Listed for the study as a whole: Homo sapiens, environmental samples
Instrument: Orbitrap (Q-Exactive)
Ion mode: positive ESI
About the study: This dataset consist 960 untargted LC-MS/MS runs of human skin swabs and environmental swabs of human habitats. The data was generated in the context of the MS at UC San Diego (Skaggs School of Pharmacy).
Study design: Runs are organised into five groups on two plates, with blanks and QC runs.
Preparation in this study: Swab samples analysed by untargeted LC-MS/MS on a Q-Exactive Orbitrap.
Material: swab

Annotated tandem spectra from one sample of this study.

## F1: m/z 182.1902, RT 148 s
strong (>30%): 182.1901 [C12H24N+ precursor]
medium (5-30%): 100.1124 [C6H14N+] 83.0860 [C6H11+]
weak (<5%): 123.0441 123.0805 95.0495 165.0908 125.0596 99.0444 137.0960 113.9638 95.0859 [C7H11+] 101.1155 97.0651
Call: Composition C12H24N+; not identified further.

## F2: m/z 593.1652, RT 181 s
strong (>30%): 151.0389 [C8H7O3+] 139.0389 [C7H7O3+] 289.0703 [C15H13O6+] 303.0860 [C16H15O6+] 123.0442 [C7H7O2+] 291.0860 [C15H15O6+] 441.1178 [C23H21O9+]
medium (5-30%): 301.0703 [C16H13O6+] 304.0897 165.0544 [C9H9O3+] 290.0742 442.1205 181.0492 [C9H9O4+] 193.0494 [C10H9O4+]
Call: Ion C31H29O12+, likely [M+H]+ of C31H28O12; structure open.
Ranked candidates for C31H28O12 [M+H]+: 8,8'-Methylenebiscatechin, Oc1ccc(C2Oc3c(Cc4c(O)cc(O)c5c4OC(c4ccc(O)c(O)c4)C(O)C5)c(O)cc(O)c3CC2O)cc1O: 0.10; Oc1ccc(C2Oc3cc(O)c(Cc4c(O)cc(O)c5c4OC(c4ccc(O)c(O)c4)C(O)C5)c(O)c3CC2O)cc1O: 0.09; Oc1ccc(C2Oc3cc(O)c(Cc4c(O)cc5c(c4O)CC(O)C(c4ccc(O)c(O)c4)O5)c(O)c3CC2O)cc1O: 0.08; something else: 0.73

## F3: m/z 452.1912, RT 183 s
strong (>30%): 255.1013 [C16H15O3+] 213.0908 [C14H13O2+]
medium (5-30%): 256.1046 85.0289 [C4H5O2+] 214.0943
weak (<5%): 97.0287 [C5H5O2+] 127.0392 435.2792 237.0913 145.0494 447.3463 273.1127 [C16H17O4+] 257.1071 99.0445
Call: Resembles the [M+NH4]+ spectrum of 3-[4-methoxy-2-[(2S,3R,4S,5S,6R)-3,4,5-trihydroxy-6-(hydroxymethyl)oxan-2-yl]oxyphenyl]propanoic acid (COc1ccc(CCC(=O)O)c(OC2OC(CO)C(O)C(O)C2O)c1, m/z 376.1602); the precursor differs by +C6H4. Ion C22H30NO9+, neutral C22H26O9. The scaffold is a hypothesis.

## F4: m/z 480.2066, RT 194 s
strong (>30%): 331.1383 [C15H23O8+] 317.1227 [C14H21O8+] 203.0912 [C9H15O5+] 185.0809 [C9H13O4+] 111.0443 [C6H7O2+] 137.0597 [C8H9O2+] 129.0563 101.0601 [C5H9O2+]
medium (5-30%): 189.0757 [C8H13O5+] 332.1419 147.0672 115.0393 [C5H7O3+] 87.0446 [C4H7O2+] 99.0456
Call: Ion C20H34NO12+, likely [M+NH4]+ of C20H30O12; structure open.

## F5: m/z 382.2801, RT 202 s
strong (>30%): 115.0756 [C6H11O2+] 117.0912 [C6H13O2+]
medium (5-30%): 97.0663 175.1329 [C9H19O3+] 123.0436 [C7H7O2+] 99.0445 [C5H7O2+] 116.0789 251.1253 109.0664 125.0963 107.0858 [C8H11+] 123.0805 93.0704 [C7H9+]
weak (<5%): 95.0495 [C6H7O+]
Call: Ion C18H40NO7+, likely [M+NH4]+ of C18H36O7; structure open.

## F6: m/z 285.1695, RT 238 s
strong (>30%): 111.0443 [C6H7O2+] 101.0601 [C5H9O2+] 139.1117 [C9H15O+] 129.0547 [C6H9O3+]
medium (5-30%): 121.1014 [C9H13+] 83.0497 [C5H7O+] 147.0652 [C6H11O4+] 81.0705 [C6H9+] 93.0703 [C7H9+] 95.0860 [C7H11+] 97.1016 [C7H13+] 97.0652 [C6H9O+] 157.1223 [C9H17O2+] 140.1152
Call: Composition C15H25O5+; not identified further.

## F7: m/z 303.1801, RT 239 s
strong (>30%): 111.0443 [C6H7O2+] 139.1117 [C9H15O+] 101.0601 [C5H9O2+] 129.0547 [C6H9O3+] 157.1223 [C9H17O2+] 147.0651 [C6H11O4+]
medium (5-30%): 137.0597 [C8H9O2+] 121.1013 [C9H13+] 83.0497 [C5H7O+] 267.1585 [C15H23O4+] 81.0704 [C6H9+] 93.0703 [C7H9+] 95.0860 [C7H11+] 140.1150
Call: Composition C15H27O6+; not identified further.

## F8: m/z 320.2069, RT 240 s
strong (>30%): 111.0443 [C6H7O2+] 139.1117 [C9H15O+] 129.0547 [C6H9O3+] 157.1223 [C9H17O2+] 101.0601 [C5H9O2+] 147.0651 [C6H11O4+]
medium (5-30%): 267.1584 [C15H23O4+] 121.1013 [C9H13+] 303.1859 81.0704 [C6H9+] 83.0497 [C5H7O+] 285.1747 93.0703 [C7H9+] 95.0860 [C7H11+]
Call: Ion C15H30NO6+, likely [M+NH4]+ of C15H26O6; structure open.
Ranked candidates for C15H26O6 [M+NH4]+: 2-hydroxy-2-(8-hydroxyoctan-2-yl)-1,3-dioxonane-4,9-dione, CC(CCCCCCO)C1(O)OC(=O)CCCCC(=O)O1: 0.08; O=C(O)CCCCCCCCOC(=O)CCCCC(=O)O (in silico): 0.07; CC1(O)OC(=O)CCCCC(=O)OC1CCCCCCO: 0.04; something else: 0.81

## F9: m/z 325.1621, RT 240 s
strong (>30%): 325.1620 [C15H26NaO6+ precursor]
medium (5-30%): 149.0597 [C9H9O2+] 99.0444 [C5H7O2+] 95.0860 [C7H11+] 125.0962 143.0720 107.0858 [C8H11+] 123.0805 81.0705 [C6H9+] 137.0597 [C8H9O2+] 109.0652 [C7H9O+] 121.1013 [C9H13+] 93.0703 [C7H9+] 97.0651 [C6H9O+]
Call: Composition C15H26NaO6+; not identified further. This ion alone may not settle the call.

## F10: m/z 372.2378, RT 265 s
strong (>30%): 167.1065 [C10H15O2+] 107.0858 [C8H11+] 344.2431 [C18H34NO5+] 125.0962 326.2323 [C18H32NO4+] 189.1119 [C9H17O4+] 354.2265 81.0704 [C6H9+]
medium (5-30%): 95.0860 [C7H11+] 97.1015 [C7H13+] 93.0703 [C7H9+] 109.1015 [C8H13+] 83.0861 [C6H11+] 121.1014 [C9H13+]
Call: Composition C19H34NO6+; not identified further.

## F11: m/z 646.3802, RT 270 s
strong (>30%): 214.1436 [C11H20NO3+] 196.1331 [C11H18NO2+] 227.1273 [C12H19O4+]
medium (5-30%): 125.0962 458.2756 [C23H40NO8+] 189.1118 [C9H17O4+] 628.3687 [C32H54NO11+] 97.1015 [C7H13+] 440.2658 [C23H38NO7+] 107.0858 [C8H11+] 215.1502 245.1376 [C12H21O5+] 415.2317 459.2777
Call: Ion C32H56NO12+, likely [M+H]+ of C32H55NO12; structure open. Class: Glycerolipids.

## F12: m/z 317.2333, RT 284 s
strong (>30%): 101.0601 [C5H9O2+] 111.0443 [C6H7O2+] 129.0546 [C6H9O3+] 147.0651 [C6H11O4+]
medium (5-30%): 97.1015 [C7H13+] 81.0704 [C6H9+] 95.0859 [C7H11+] 281.2107 [C17H29O3+] 83.0861 [C6H11+] 283.1899 [C16H27O4+] 83.0497 [C5H7O+] 113.0600 [C6H9O2+] 137.1323 [C10H17+] 102.0634
Call: Ion C17H33O5+, likely [M+H]+ of C17H32O5; structure open.

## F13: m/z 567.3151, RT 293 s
strong (>30%): 153.0909 [C9H13O2+] 125.0962 227.1275 [C12H19O4+] 189.1120 [C9H17O4+] 567.3149 [C30H47O10+ precursor]
medium (5-30%): 97.1016 [C7H13+] 379.2110 [C21H31O6+] 107.0859 [C8H11+] 549.3047 [C30H45O9+] 397.2219 [C21H33O7+] 154.0944 305.1748 [C18H25O4+] 87.0446 [C4H7O2+] 135.0804
Call: Best ion formula, uncertain: C30H47O10+. This ion alone may not settle the call.

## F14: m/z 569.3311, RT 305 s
strong (>30%): 125.0962 189.1120 [C9H17O4+] 97.1016 [C7H13+] 227.1275 [C12H19O4+] 569.3316 [C30H49O10+ precursor] 109.1014 [C8H13+] 107.0858 [C8H11+] 381.2269 [C21H33O6+]
medium (5-30%): 153.0909 [C9H13O2+] 83.0861 [C6H11+] 397.2215 [C21H33O7+] 81.0705 [C6H9+] 171.1016 [C9H15O3+] 551.3199
Call: The ion is best explained as C30H49O10+.

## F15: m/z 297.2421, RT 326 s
strong (>30%): 183.1379 [C11H19O2+] 95.0859 [C7H11+] 81.0704 [C6H9+] 279.2316 [C18H31O2+] 109.1014 [C8H13+]
medium (5-30%): 121.1013 [C9H13+] 153.1273 [C10H17O+] 251.2365 135.1168 [C10H15+] 83.0861 [C6H11+] 107.0858 [C8H11+] 93.0703 [C7H9+] 123.1169 [C9H15+] 97.1015 [C7H13+]
Call: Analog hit: FA 14:1 | [M+H-H2O]+ | delta +88.0524 | +C4H8O2. That gives C18H33O3+. The formula is firmer than the structure.

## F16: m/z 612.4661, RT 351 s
strong (>30%): 89.0602 [C4H9O2+] 133.0860 [C6H13O3+]
medium (5-30%): 85.1017 [C6H13+] 87.0446 [C4H7O2+] 103.0393 [C4H7O3+] 177.1120 [C8H17O4+] 117.0912 [C6H13O2+] 612.4670 [C31H66NO10+ precursor] 97.1016 [C7H13+] 371.2270 [C16H35O9+] 83.0861 [C6H11+] 447.3466 90.0635 205.1069 [C9H17O5+]
Call: Ion C31H66NO10+, likely [M+NH4]+ of C31H62O10; structure open.
Ranked candidates for C31H62O10 [M+NH4]+: CCCCCCCCCCCCCOCCOCCOCCOCCOCCOCCOCCOCCC(=O)OC: 0.10; CCCCCCCCCCCCCCCOCCOCCOCCOCCOCCOCCOCCOCC(=O)O: 0.05; something else: 0.85

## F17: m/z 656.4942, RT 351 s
strong (>30%): 89.0602 [C4H9O2+] 133.0859 [C6H13O3+] 85.1017 [C6H13+]
medium (5-30%): 87.0446 [C4H7O2+] 177.1120 [C8H17O4+] 117.0912 [C6H13O2+] 103.0393 [C4H7O3+] 97.1016 [C7H13+] 656.4954 [C33H70NO11+ precursor] 83.0861 [C6H11+] 205.1068 [C9H17O5+] 111.1184 447.3460 95.0859 [C7H11+]
Call: Ion C33H70NO11+, likely [M+NH4]+ of C33H66O11; structure open.
Ranked candidates for C33H66O11 [M+NH4]+: CCCCCCCCCCCCCOCCOCCOCCOCCOCCOCCOCCOCCOCCC(=O)OC: 0.24; CCCCCCCCCCCCOCCOCCOCCOCCOCCOCCOCCOCCOCCC(=O)OCC: 0.22; CCCCCCCCCCCCCOCCOCCOCCOCCOCCOCCOCCOCCOCCOC(C)=O: 0.07; CCCCCCCCCCOCCOCCOCCOCCOCCOCCOCCOCCOCCC(=O)OC(C)(C)C: 0.04; something else: 0.43
